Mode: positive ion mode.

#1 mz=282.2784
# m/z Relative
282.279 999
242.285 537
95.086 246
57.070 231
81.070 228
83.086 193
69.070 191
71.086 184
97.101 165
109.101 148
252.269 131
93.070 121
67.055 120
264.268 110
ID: Best ion formula, uncertain: C18H36NO+. Estimated probability 0.81. It comes off at 5.1 min.
Peak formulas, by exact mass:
  282.279 C18H36NO+ precursor
  264.268 C18H34N+ (loss of H2O)
  252.269 C17H34N+ (loss of CH2O)
  109.101 C8H13+
  97.101 C7H13+
  95.086 C7H11+
  93.070 C7H9+
  83.086 C6H11+
  81.070 C6H9+
  71.086 C5H11+
  69.070 C5H9+
  67.055 C5H7+
  57.070 C4H9+

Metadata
Organism: Homo sapiens
Acquired on: Q Exactive
Method: C18 positive ESI, Q Exactive
Material: nasal cavity
Clinical group: healthy
Extract: ethanol-water (9:1)
Dataset: Amerindians UrbanizationGradient
Accession: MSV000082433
